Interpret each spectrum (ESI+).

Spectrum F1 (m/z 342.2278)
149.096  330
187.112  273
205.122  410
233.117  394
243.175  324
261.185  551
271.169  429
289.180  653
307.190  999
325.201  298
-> Composition C18H32NO5+; not identified further. (p = 1.00). Eluted at 470 s.
Annotated peaks: 325.201: C18H29O5+ (loss of NH3) | 307.190: C18H27O4+ (loss of H2O + NH3) | 289.180: C18H25O3+ (loss of 2 H2O + NH3) | 271.169: C18H23O2+ (loss of H9NO3) | 261.185: C17H25O2+ (loss of CH7NO3) | 243.175: C17H23O+ (loss of CH9NO4) | 187.112: C13H15O+ | 149.096: C10H13O+

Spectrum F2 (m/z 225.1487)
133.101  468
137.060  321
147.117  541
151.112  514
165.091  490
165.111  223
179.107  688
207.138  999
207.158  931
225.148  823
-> Ion C13H21O3+, likely [M+H]+ of C13H20O3; structure open. (p = 0.94). Eluted at 470 s.
Annotated peaks: 225.148: precursor | 207.138: C13H19O2+ (loss of H2O) | 179.107: C11H15O2+ (loss of C2H6O) | 165.091: C10H13O2+ (loss of C3H8O) | 151.112: C10H15O+ (loss of C3H6O2) | 147.117: C11H15+ (loss of C2H6O3) | 137.060: C8H9O2+ (loss of C5H12O)

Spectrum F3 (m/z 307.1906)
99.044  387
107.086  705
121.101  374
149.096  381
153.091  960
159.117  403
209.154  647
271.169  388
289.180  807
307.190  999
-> Ion formula probably C18H27O4+. (p = 0.64). Eluted at 470 s.
Annotated peaks: 307.190: precursor | 289.180: C18H25O3+ (loss of H2O) | 271.169: C18H23O2+ (loss of 2 H2O) | 209.154: C13H21O2+ (loss of C5H6O2) | 159.117: C12H15+ | 153.091: C9H13O2+ | 149.096: C10H13O+ | 107.086: C8H11+ | 99.044: C5H7O2+

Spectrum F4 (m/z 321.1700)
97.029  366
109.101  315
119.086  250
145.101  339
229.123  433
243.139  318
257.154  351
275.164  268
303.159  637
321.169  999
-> Composition C18H25O5+; not identified further. (p = 0.99). Eluted at 471 s.
Annotated peaks: 321.169: precursor | 303.159: C18H23O4+ (loss of H2O) | 275.164: C17H23O3+ (loss of CH2O2) | 257.154: C17H21O2+ (loss of CH2O2 + H2O) | 243.139: C16H19O2+ (loss of C2H6O3) | 229.123: C15H17O2+ (loss of C3H8O3) | 119.086: C9H11+ | 109.101: C8H13+ | 97.029: C5H5O2+
Candidates for C18H26O6 [M+H-H2O]+, with the chance of each: COC1OC(=O)CC2C3(C)CCCC(C)(C(C)=O)C3C(O)C3OC132, p=0.27 | none of these, p=0.73

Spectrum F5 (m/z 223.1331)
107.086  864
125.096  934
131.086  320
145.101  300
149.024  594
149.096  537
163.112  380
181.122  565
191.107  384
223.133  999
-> Composition C13H19O3+; not identified further. (p = 1.00). Eluted at 471 s.
Annotated peaks: 223.133: precursor | 191.107: C12H15O2+ (loss of CH4O) | 181.122: C11H17O2+ (loss of C2H2O) | 163.112: C11H15O+ (loss of C2H4O2) | 149.096: C10H13O+ (loss of C3H6O2) | 131.086: C10H11+ (loss of C3H8O3) | 125.096: C8H13O+ (loss of C5H6O2) | 107.086: C8H11+

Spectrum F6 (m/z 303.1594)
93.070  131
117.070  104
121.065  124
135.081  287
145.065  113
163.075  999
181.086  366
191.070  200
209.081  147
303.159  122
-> Composition C18H23O4+; not identified further. (p = 1.00). Eluted at 471 s.
Annotated peaks: 303.159: precursor | 209.081: C11H13O4+ (loss of C7H10) | 191.070: C11H11O3+ | 181.086: C10H13O3+ | 163.075: C10H11O2+ | 145.065: C10H9O+ | 135.081: C9H11O+ | 121.065: C8H9O+ | 117.070: C9H9+ | 93.070: C7H9+

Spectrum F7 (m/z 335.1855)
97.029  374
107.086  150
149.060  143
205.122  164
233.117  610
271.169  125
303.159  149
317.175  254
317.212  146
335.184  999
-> Composition C19H27O5+; not identified further. (p = 1.00). Eluted at 472 s.
Annotated peaks: 335.184: precursor | 317.175: C19H25O4+ (loss of H2O) | 303.159: C18H23O4+ (loss of CH4O) | 271.169: C18H23O2+ (loss of CH2O2 + H2O) | 233.117: C14H17O3+ | 205.122: C13H17O2+ | 149.060: C9H9O2+ | 107.086: C8H11+ | 97.029: C5H5O2+

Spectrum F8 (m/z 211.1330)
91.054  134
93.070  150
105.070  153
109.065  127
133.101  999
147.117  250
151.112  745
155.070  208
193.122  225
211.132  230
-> Jasmonic acid, C12H18O3, [M+H]+, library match (level 2). SMILES O=C(O)CC1CCC(=O)C1CC=CCC A positional isomer or stereoisomer could give the same spectrum. Class: Fatty Acyls. Eluted at 473 s.
Annotated peaks: 211.132: precursor | 193.122: C12H17O2+ (loss of H2O) | 155.070: C8H11O3+ from *CC1C(=O)CCC1CC(=O)O | 151.112: C10H15O+ from *C1CCC(=O)C1CC=CCC | 147.117: C11H15+ (loss of CH2O2 + H2O) | 109.065: C7H9O+ | 105.070: C8H9+ | 93.070: C7H9+ | 91.054: C7H7+

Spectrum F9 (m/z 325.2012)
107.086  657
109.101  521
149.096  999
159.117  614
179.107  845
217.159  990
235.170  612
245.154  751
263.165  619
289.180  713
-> Composition C18H29O5+; not identified further. (p = 1.00). Eluted at 474 s.
Annotated peaks: 289.180: C18H25O3+ (loss of 2 H2O) | 263.165: C16H23O3+ (loss of C2H6O2) | 245.154: C16H21O2+ (loss of C2H8O3) | 235.170: C15H23O2+ (loss of C3H6O3) | 217.159: C15H21O+ | 179.107: C11H15O2+ | 159.117: C12H15+ | 149.096: C10H13O+ | 109.101: C8H13+ | 107.086: C8H11+

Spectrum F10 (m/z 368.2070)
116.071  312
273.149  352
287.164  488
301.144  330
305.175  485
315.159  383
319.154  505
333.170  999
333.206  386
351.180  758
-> Composition C19H30NO6+; not identified further. (p = 1.00). Eluted at 475 s.
Annotated peaks: 351.180: C19H27O6+ (loss of NH3) | 333.170: C19H25O5+ (loss of H2O + NH3) | 319.154: C18H23O5+ (loss of CH7NO) | 315.159: C19H23O4+ (loss of 2 H2O + NH3) | 305.175: C18H25O4+ (loss of CH5NO2) | 301.144: C18H21O4+ (loss of CH9NO2) | 287.164: C18H23O3+ (loss of CH7NO3) | 273.149: C17H21O3+ (loss of C2H9NO3)

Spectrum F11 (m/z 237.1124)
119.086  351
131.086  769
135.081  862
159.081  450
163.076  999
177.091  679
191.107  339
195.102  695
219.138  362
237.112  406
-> Composition C13H17O4+; not identified further. (p = 1.00). Eluted at 475 s.
Annotated peaks: 237.112: precursor | 195.102: C11H15O3+ (loss of C2H2O) | 191.107: C12H15O2+ (loss of CH2O2) | 177.091: C11H13O2+ (loss of C2H4O2) | 163.076: C10H11O2+ (loss of C3H6O2) | 159.081: C11H11O+ (loss of C2H6O3) | 135.081: C9H11O+ | 131.086: C10H11+ | 119.086: C9H11+

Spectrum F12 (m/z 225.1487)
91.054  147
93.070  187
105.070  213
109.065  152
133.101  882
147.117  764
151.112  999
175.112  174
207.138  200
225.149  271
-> Ion C13H21O3+, likely [M+H]+ of C13H20O3; structure open. (p = 0.96). Eluted at 476 s.
Annotated peaks: 225.149: precursor | 207.138: C13H19O2+ (loss of H2O) | 175.112: C12H15O+ (loss of CH6O2) | 151.112: C10H15O+ (loss of C3H6O2) | 147.117: C11H15+ (loss of C2H6O3) | 109.065: C7H9O+ | 105.070: C8H9+ | 93.070: C7H9+ | 91.054: C7H7+
Candidates for C13H20O3 [M+H]+, with the chance of each: Methyl jasmonate, CCC=CCC1C(=O)CCC1CC(=O)OC, p=0.22 | none of these, p=0.78

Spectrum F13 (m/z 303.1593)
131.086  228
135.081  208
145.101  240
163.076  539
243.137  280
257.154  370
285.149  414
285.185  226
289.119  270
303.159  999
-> Composition C18H23O4+; not identified further. (p = 1.00). Eluted at 477 s.
Annotated peaks: 303.159: precursor | 285.149: C18H21O3+ (loss of H2O) | 257.154: C17H21O2+ (loss of CH2O2) | 243.137: C16H19O2+ (loss of C2H4O2) | 163.076: C10H11O2+ | 135.081: C9H11O+ | 131.086: C10H11+

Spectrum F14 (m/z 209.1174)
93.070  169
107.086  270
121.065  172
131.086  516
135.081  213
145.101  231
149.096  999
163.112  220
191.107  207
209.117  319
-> Composition C12H17O3+; not identified further. (p = 1.00). Eluted at 478 s.
Annotated peaks: 209.117: precursor | 191.107: C12H15O2+ (loss of H2O) | 163.112: C11H15O+ (loss of CH2O2) | 149.096: C10H13O+ (loss of C2H4O2) | 135.081: C9H11O+ (loss of C3H6O2) | 131.086: C10H11+ (loss of C2H6O3) | 121.065: C8H9O+ (loss of C4H8O2) | 107.086: C8H11+ | 93.070: C7H9+

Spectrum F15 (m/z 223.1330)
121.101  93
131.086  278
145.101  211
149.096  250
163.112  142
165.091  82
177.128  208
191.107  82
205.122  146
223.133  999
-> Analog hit: Methyl jasmonate | CCC=CCC1C(=O)CCC1CC(=O)OC | [M+H]+ | delta -2.0157 | -H2. Formula C13H18O3, [M+H]+. Probably two fewer hydrogens (one more ring or double bond); the site is not known. The formula is firmer than the structure. Eluted at 478 s.
Annotated peaks: 223.133: precursor | 205.122: C13H17O2+ (loss of H2O) | 191.107: C12H15O2+ (loss of CH4O) | 165.091: C10H13O2+ (loss of C3H6O) | 163.112: C11H15O+ (loss of C2H4O2) | 149.096: C10H13O+ (loss of C3H6O2) | 131.086: C10H11+ (loss of C3H8O3)

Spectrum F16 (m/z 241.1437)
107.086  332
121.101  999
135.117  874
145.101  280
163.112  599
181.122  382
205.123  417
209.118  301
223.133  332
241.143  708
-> Ion C13H21O4+, likely [M+H]+ of C13H20O4; structure open. (p = 0.96). Eluted at 480 s.
Annotated peaks: 241.143: precursor | 223.133: C13H19O3+ (loss of H2O) | 209.118: C12H17O3+ (loss of CH4O) | 205.123: C13H17O2+ (loss of 2 H2O) | 181.122: C11H17O2+ (loss of C2H4O2) | 163.112: C11H15O+ (loss of C2H6O3) | 135.117: C10H15+ | 107.086: C8H11+

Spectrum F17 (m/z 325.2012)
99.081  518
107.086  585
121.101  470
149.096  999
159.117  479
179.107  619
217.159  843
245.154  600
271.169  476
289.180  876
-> Composition C18H29O5+; not identified further. (p = 1.00). Eluted at 480 s.
Annotated peaks: 289.180: C18H25O3+ (loss of 2 H2O) | 271.169: C18H23O2+ (loss of 3 H2O) | 245.154: C16H21O2+ (loss of C2H8O3) | 217.159: C15H21O+ | 179.107: C11H15O2+ | 159.117: C12H15+ | 149.096: C10H13O+ | 107.086: C8H11+ | 99.081: C6H11O+

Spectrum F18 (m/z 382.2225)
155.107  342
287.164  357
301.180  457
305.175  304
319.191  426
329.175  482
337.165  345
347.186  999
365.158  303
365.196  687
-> Ion C20H32NO6+, likely [M+NH4]+ of C20H28O6; structure open. (p = 0.97). Eluted at 481 s.
Annotated peaks: 365.196: C20H29O6+ (loss of NH3) | 347.186: C20H27O5+ (loss of H2O + NH3) | 337.165: C18H25O6+ (loss of C2H7N) | 329.175: C20H25O4+ (loss of 2 H2O + NH3) | 319.191: C19H27O4+ (loss of CH5NO2) | 305.175: C18H25O4+ (loss of C2H7NO2) | 301.180: C19H25O3+ (loss of CH7NO3) | 287.164: C18H23O3+ (loss of C2H9NO3) | 155.107: C9H15O2+

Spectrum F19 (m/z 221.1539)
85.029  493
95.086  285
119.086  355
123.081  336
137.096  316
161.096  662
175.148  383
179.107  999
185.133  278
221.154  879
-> Composition C14H21O2+; not identified further. (p = 1.00). Eluted at 482 s.
Annotated peaks: 221.154: precursor | 185.133: C14H17+ (loss of 2 H2O) | 179.107: C11H15O2+ (loss of C3H6) | 175.148: C13H19+ (loss of CH2O2) | 161.096: C11H13O+ (loss of C3H8O) | 137.096: C9H13O+ (loss of C5H8O) | 123.081: C8H11O+ (loss of C6H10O) | 119.086: C9H11+ | 95.086: C7H11+ | 85.029: C4H5O2+

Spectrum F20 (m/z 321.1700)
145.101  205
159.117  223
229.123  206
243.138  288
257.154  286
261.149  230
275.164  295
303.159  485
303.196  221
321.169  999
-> Composition C18H25O5+; not identified further. (p = 1.00). Eluted at 483 s.
Annotated peaks: 321.169: precursor | 303.159: C18H23O4+ (loss of H2O) | 275.164: C17H23O3+ (loss of CH2O2) | 261.149: C16H21O3+ (loss of C2H4O2) | 257.154: C17H21O2+ (loss of CH2O2 + H2O) | 243.138: C16H19O2+ (loss of C2H6O3) | 229.123: C15H17O2+ (loss of C3H8O3) | 159.117: C12H15+

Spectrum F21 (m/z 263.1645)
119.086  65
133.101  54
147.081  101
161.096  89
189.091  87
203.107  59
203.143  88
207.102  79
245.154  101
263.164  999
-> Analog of Damsin (C=C1C(=O)OC2C1CCC(C)C1CCC(=O)C12C); mass difference +14.0157, +CH2. So [M+H]+ of C16H22O3. The formula is firmer than the structure. Eluted at 483 s.
Annotated peaks: 263.164: precursor | 245.154: C16H21O2+ (loss of H2O) | 203.143: C14H19O+ (loss of C2H4O2) | 203.107: C13H15O2+ (loss of C3H8O) | 189.091: C12H13O2+ (loss of C4H10O) | 161.096: C11H13O+ | 147.081: C10H11O+ | 119.086: C9H11+

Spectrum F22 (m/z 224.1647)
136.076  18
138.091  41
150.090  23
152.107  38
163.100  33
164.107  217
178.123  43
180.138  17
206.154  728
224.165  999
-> Ion C13H22NO2+, likely [M+H]+ of C13H21NO2; structure open. (p = 0.85). Eluted at 484 s.
Annotated peaks: 224.165: precursor | 206.154: C13H20NO+ (loss of H2O) | 178.123: C11H16NO+ (loss of C2H6O) | 164.107: C10H14NO+ (loss of C3H8O) | 152.107: C9H14NO+ (loss of C4H8O) | 138.091: C8H12NO+ (loss of C5H10O)

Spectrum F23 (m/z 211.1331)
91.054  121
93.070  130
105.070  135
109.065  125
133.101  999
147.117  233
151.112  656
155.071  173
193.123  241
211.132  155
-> Neutral formula C12H18O3 ([M+H]+); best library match Jasmonic acid, SMILES CCC=CCC1C(=O)CCC1CC(=O)O. Eluted at 485 s.
Annotated peaks: 211.132: precursor | 193.123: C12H17O2+ (loss of H2O) | 155.071: C8H11O3+ from *CC1C(=O)CCC1CC(=O)O | 151.112: C10H15O+ from *C1CCC(=O)C1CC=CCC | 147.117: C11H15+ (loss of CH2O2 + H2O) | 109.065: C7H9O+ | 105.070: C8H9+ | 93.070: C7H9+ | 91.054: C7H7+

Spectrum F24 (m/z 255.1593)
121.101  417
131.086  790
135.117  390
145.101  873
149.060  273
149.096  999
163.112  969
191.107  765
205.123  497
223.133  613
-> Ion C14H23O4+, likely [M+H]+ of C14H22O4; structure open. Likely class: Fatty Acyls. (p = 0.97). Eluted at 486 s.
Annotated peaks: 223.133: C13H19O3+ (loss of CH4O) | 205.123: C13H17O2+ (loss of CH6O2) | 191.107: C12H15O2+ (loss of C2H8O2) | 163.112: C11H15O+ (loss of C3H8O3) | 149.096: C10H13O+ | 135.117: C10H15+ | 131.086: C10H11+

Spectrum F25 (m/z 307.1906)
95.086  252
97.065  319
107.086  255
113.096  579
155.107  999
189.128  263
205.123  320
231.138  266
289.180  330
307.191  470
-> Composition C18H27O4+; not identified further. (p = 1.00). Eluted at 486 s.
Annotated peaks: 307.191: precursor | 289.180: C18H25O3+ (loss of H2O) | 231.138: C15H19O2+ (loss of C3H8O2) | 205.123: C13H17O2+ | 189.128: C13H17O+ | 155.107: C9H15O2+ | 113.096: C7H13O+ | 107.086: C8H11+ | 97.065: C6H9O+ | 95.086: C7H11+

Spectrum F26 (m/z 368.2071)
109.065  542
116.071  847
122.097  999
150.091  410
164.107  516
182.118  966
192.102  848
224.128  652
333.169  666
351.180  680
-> Composition C19H30NO6+; not identified further. (p = 0.99). Eluted at 486 s.
Annotated peaks: 351.180: C19H27O6+ (loss of NH3) | 333.169: C19H25O5+ (loss of H2O + NH3) | 224.128: C12H18NO3+ | 192.102: C11H14NO2+ | 182.118: C10H16NO2+ | 164.107: C10H14NO+ | 150.091: C9H12NO+ | 109.065: C7H9O+

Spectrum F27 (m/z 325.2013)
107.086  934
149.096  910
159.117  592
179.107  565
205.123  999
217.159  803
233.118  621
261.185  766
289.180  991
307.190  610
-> Composition C18H29O5+; not identified further. (p = 1.00). Eluted at 486 s.
Annotated peaks: 307.190: C18H27O4+ (loss of H2O) | 289.180: C18H25O3+ (loss of 2 H2O) | 261.185: C17H25O2+ (loss of CH2O2 + H2O) | 217.159: C15H21O+ | 205.123: C13H17O2+ | 179.107: C11H15O2+ | 159.117: C12H15+ | 149.096: C10H13O+ | 107.086: C8H11+

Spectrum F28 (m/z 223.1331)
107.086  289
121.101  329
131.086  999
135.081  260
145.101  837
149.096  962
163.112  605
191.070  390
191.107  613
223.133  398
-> Level 3: related to the [M+H]+ ion of Methyl jasmonate, CCC=CCC1C(=O)CCC1CC(=O)OC, with -H2 (-2.0157 Da). That gives C13H18O3 ([M+H]+). Likely change: two fewer hydrogens (one more ring or double bond). The formula is firmer than the structure. May be an in-source fragment of F24. Eluted at 488 s.
Annotated peaks: 223.133: precursor | 191.107: C12H15O2+ (loss of CH4O) | 163.112: C11H15O+ (loss of C2H4O2) | 149.096: C10H13O+ (loss of C3H6O2) | 131.086: C10H11+ (loss of C3H8O3) | 107.086: C8H11+

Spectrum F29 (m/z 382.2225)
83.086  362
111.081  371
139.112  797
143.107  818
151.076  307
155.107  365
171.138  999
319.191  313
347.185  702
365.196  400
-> Ion C20H32NO6+, likely [M+NH4]+ of C20H28O6; structure open. (p = 0.98). Eluted at 488 s.
Annotated peaks: 365.196: C20H29O6+ (loss of NH3) | 347.185: C20H27O5+ (loss of H2O + NH3) | 319.191: C19H27O4+ (loss of CH5NO2) | 171.138: C10H19O2+ | 155.107: C9H15O2+ | 151.076: C9H11O2+ | 143.107: C8H15O2+ | 139.112: C9H15O+ | 111.081: C7H11O+ | 83.086: C6H11+

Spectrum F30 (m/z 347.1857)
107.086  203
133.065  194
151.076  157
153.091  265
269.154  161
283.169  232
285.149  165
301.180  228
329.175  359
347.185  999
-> Composition C20H27O5+; not identified further. (p = 1.00). Eluted at 488 s.
Annotated peaks: 347.185: precursor | 329.175: C20H25O4+ (loss of H2O) | 301.180: C19H25O3+ (loss of CH2O2) | 285.149: C18H21O3+ (loss of C2H6O2) | 283.169: C19H23O2+ (loss of CH2O2 + H2O) | 269.154: C18H21O2+ (loss of C2H6O3) | 153.091: C9H13O2+ | 151.076: C9H11O2+ | 133.065: C9H9O+ | 107.086: C8H11+

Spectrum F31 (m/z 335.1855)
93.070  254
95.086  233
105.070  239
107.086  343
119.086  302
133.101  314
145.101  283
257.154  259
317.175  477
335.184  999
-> Composition C19H27O5+; not identified further. (p = 1.00). Eluted at 489 s.
Annotated peaks: 335.184: precursor | 317.175: C19H25O4+ (loss of H2O) | 257.154: C17H21O2+ (loss of C2H6O3) | 119.086: C9H11+ | 107.086: C8H11+ | 105.070: C8H9+ | 95.086: C7H11+ | 93.070: C7H9+

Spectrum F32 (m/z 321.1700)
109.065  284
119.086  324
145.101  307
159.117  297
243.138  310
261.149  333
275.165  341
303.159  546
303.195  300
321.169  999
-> Ion C18H25O5+, likely [M+H]+ of C18H24O5; structure open. (p = 0.89). Eluted at 489 s.
Annotated peaks: 321.169: precursor | 303.159: C18H23O4+ (loss of H2O) | 275.165: C17H23O3+ (loss of CH2O2) | 261.149: C16H21O3+ (loss of C2H4O2) | 243.138: C16H19O2+ (loss of C2H6O3) | 159.117: C12H15+ | 119.086: C9H11+ | 109.065: C7H9O+

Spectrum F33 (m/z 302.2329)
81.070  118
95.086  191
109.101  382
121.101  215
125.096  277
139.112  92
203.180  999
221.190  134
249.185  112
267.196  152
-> Composition C16H32NO4+; not identified further. (p = 1.00). Eluted at 489 s.
Annotated peaks: 267.196: C16H27O3+ (loss of H2O + NH3) | 249.185: C16H25O2+ (loss of 2 H2O + NH3) | 221.190: C15H25O+ (loss of CH7NO3) | 203.180: C15H23+ (loss of CH9NO4) | 139.112: C9H15O+ | 125.096: C8H13O+ | 109.101: C8H13+ | 95.086: C7H11+ | 81.070: C6H9+

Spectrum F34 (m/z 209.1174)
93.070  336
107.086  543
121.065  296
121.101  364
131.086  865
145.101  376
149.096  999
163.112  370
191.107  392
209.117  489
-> Composition C12H17O3+; not identified further. Possibly formed in the source. (p = 1.00). Eluted at 490 s.
Annotated peaks: 209.117: precursor | 191.107: C12H15O2+ (loss of H2O) | 163.112: C11H15O+ (loss of CH2O2) | 149.096: C10H13O+ (loss of C2H4O2) | 131.086: C10H11+ (loss of C2H6O3) | 121.065: C8H9O+ (loss of C4H8O2) | 107.086: C8H11+ | 93.070: C7H9+

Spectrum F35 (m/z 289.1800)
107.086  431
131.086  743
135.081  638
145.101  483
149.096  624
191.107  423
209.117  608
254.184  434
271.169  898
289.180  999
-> Composition C18H25O3+; not identified further. (p = 1.00). Eluted at 490 s.
Annotated peaks: 289.180: precursor | 271.169: C18H23O2+ (loss of H2O) | 209.117: C12H17O3+ (loss of C6H8) | 191.107: C12H15O2+ (loss of C6H10O) | 149.096: C10H13O+ | 135.081: C9H11O+ | 131.086: C10H11+ | 107.086: C8H11+

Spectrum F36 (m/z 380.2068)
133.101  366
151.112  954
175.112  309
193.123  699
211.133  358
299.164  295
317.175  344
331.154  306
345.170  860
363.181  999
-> Ion C20H30NO6+, likely [M+NH4]+ of C20H26O6; structure open. (p = 1.00). Eluted at 490 s.
Annotated peaks: 363.181: C20H27O6+ (loss of NH3) | 345.170: C20H25O5+ (loss of H2O + NH3) | 331.154: C19H23O5+ (loss of CH7NO) | 317.175: C19H25O4+ (loss of CH5NO2) | 299.164: C19H23O3+ (loss of CH7NO3) | 211.133: C12H19O3+ | 193.123: C12H17O2+ | 175.112: C12H15O+ | 151.112: C10H15O+

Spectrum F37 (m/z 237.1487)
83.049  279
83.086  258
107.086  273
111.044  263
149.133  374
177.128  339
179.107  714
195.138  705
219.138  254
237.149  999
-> Ion C14H21O3+, likely [M+H]+ of C14H20O3; structure open. (p = 0.78). Eluted at 491 s.
Annotated peaks: 237.149: precursor | 219.138: C14H19O2+ (loss of H2O) | 195.138: C12H19O2+ (loss of C2H2O) | 179.107: C11H15O2+ (loss of C3H6O) | 177.128: C12H17O+ (loss of C2H4O2) | 149.133: C11H17+ (loss of C3H4O3) | 111.044: C6H7O2+ | 107.086: C8H11+ | 83.086: C6H11+ | 83.049: C5H7O+

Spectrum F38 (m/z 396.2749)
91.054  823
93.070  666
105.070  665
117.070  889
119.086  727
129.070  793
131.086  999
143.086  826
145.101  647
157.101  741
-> Composition C22H38NO5+; not identified further. (p = 1.00). Eluted at 492 s.
Annotated peaks: 157.101: C12H13+ | 143.086: C11H11+ | 131.086: C10H11+ | 129.070: C10H9+ | 119.086: C9H11+ | 117.070: C9H9+ | 105.070: C8H9+ | 93.070: C7H9+ | 91.054: C7H7+

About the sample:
Source given for the study: Ocean Environmental Samples
Instrument: Q Exactive
This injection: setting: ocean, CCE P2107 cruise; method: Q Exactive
Project: 220420 CCEP2107JA EnvMetabOrbi
Tags: Ocean
Repository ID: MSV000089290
